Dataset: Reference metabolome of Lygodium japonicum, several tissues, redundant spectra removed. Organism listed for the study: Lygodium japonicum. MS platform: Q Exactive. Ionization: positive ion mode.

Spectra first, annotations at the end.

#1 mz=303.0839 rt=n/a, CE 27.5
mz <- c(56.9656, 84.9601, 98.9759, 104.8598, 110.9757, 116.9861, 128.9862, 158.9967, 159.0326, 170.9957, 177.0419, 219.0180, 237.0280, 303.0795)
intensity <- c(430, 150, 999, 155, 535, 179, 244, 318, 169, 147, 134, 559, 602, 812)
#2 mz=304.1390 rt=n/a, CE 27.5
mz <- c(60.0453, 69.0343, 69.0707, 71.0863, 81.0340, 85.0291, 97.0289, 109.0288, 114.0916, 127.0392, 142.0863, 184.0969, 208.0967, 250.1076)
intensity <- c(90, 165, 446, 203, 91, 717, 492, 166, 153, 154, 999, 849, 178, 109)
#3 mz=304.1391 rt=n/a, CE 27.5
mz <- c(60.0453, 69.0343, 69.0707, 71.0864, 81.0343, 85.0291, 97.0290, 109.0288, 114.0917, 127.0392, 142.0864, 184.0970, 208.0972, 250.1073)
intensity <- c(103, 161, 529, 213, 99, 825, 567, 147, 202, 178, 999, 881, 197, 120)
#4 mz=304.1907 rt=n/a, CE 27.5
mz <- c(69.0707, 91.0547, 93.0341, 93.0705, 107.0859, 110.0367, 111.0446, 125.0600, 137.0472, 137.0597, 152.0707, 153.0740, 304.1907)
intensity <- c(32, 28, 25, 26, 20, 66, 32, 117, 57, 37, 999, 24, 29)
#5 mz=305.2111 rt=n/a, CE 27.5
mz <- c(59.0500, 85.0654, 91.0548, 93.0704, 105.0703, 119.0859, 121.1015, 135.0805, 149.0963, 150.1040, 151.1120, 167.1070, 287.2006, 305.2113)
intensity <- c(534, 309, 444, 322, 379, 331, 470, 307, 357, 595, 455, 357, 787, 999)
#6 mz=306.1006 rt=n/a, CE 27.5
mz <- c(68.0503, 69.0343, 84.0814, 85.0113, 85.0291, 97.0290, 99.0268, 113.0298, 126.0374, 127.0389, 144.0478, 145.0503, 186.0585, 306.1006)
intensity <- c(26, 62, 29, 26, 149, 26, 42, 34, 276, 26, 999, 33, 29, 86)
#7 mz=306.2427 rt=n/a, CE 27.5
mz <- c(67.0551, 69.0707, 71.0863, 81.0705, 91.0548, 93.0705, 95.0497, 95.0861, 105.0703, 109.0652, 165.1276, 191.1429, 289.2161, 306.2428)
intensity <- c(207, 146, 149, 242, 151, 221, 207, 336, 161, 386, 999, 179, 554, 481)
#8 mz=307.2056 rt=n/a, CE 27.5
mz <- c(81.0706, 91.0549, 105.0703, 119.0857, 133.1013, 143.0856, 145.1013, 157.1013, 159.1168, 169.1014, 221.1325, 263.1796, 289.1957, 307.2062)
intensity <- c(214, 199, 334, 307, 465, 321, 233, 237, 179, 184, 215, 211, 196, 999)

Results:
1 (303.0839): Unassigned.
2 (304.1390): The ion is C13H22NO7+. Estimated probability 0.98.
Peak assignments: 60.0453 C2H6NO+; 69.0343 C4H5O+; 69.0707 C5H9+; 71.0863 C5H11+; 81.0340 C5H5O+; 85.0291 C4H5O2+; 97.0289 C5H5O2+; 109.0288 C6H5O2+; 114.0916 C6H12NO+; 127.0392 C6H7O3+; 142.0863 C7H12NO2+; 184.0969 C9H14NO3+; 208.0967 C11H14NO3+ (C2H8O4 lost); 250.1076 C13H16NO4+ (3 H2O lost)
3 (304.1391): The ion is C13H22NO7+. Estimated probability 0.98.
Peak assignments: 60.0453 C2H6NO+; 69.0343 C4H5O+; 69.0707 C5H9+; 71.0864 C5H11+; 81.0343 C5H5O+; 85.0291 C4H5O2+; 97.0290 C5H5O2+; 109.0288 C6H5O2+; 114.0917 C6H12NO+; 127.0392 C6H7O3+; 142.0864 C7H12NO2+; 184.0970 C9H14NO3+; 208.0972 C11H14NO3+ (C2H8O4 lost); 250.1073 C13H16NO4+ (3 H2O lost)
4 (304.1907): The ion is C18H26NO3+. Estimated probability 0.99.
Peak assignments: 125.0600 C7H9O2+; 152.0707 C8H10NO2+; 304.1907 C18H26NO3+ precursor
5 (305.2111): The ion is C19H29O3+.
Peak assignments: 59.0500 C3H7O+; 85.0654 C5H9O+; 91.0548 C7H7+; 93.0704 C7H9+; 105.0703 C8H9+; 119.0859 C9H11+; 121.1015 C9H13+; 135.0805 C9H11O+; 149.0963 C10H13O+; 150.1040 C10H14O+•; 151.1120 C10H15O+; 167.1070 C10H15O2+; 287.2006 C19H27O2+ (H2O lost); 305.2113 C19H29O3+ precursor
6 (306.1006): C12H20NO6S+; most likely C12H19NO6S as [M+H]+. No structure assigned.
Ranked candidates for C12H19NO6S [M+H]+: Cc1ncsc1CCOC1OC(CO)C(O)C(O)C1O (in silico), p=0.21; Cc1csc(CCOC2OC(CO)C(O)C(O)C2O)n1, p=0.03; not listed, p=0.76
Peak assignments: 69.0343 C4H5O+; 85.0291 C4H5O2+; 99.0268 C5H7S+; 126.0374 C6H8NS+; 144.0478 C6H10NOS+; 306.1006 C12H20NO6S+ precursor
7 (306.2427): Tentative composition C19H32NO2+. Estimated probability 0.90.
Peak assignments: 67.0551 C5H7+; 69.0707 C5H9+; 71.0863 C5H11+; 81.0705 C6H9+; 91.0548 C7H7+; 93.0705 C7H9+; 95.0497 C6H7O+; 95.0861 C7H11+; 105.0703 C8H9+; 109.0652 C7H9O+; 165.1276 C11H17O+; 191.1429 C13H19O+; 289.2161 C19H29O2+ (NH3 lost); 306.2428 C19H32NO2+ precursor
8 (307.2056): Tentative composition C22H27O+.
Peak assignments: 81.0706 C6H9+; 91.0549 C7H7+; 105.0703 C8H9+; 119.0857 C9H11+; 133.1013 C10H13+; 143.0856 C11H11+; 145.1013 C11H13+; 157.1013 C12H13+; 159.1168 C12H15+; 169.1014 C13H13+; 221.1325 C17H17+ (C5H10O lost); 263.1796 C20H23+ (C2H4O lost); 289.1957 C22H25+ (H2O lost); 307.2062 C22H27O+ precursor
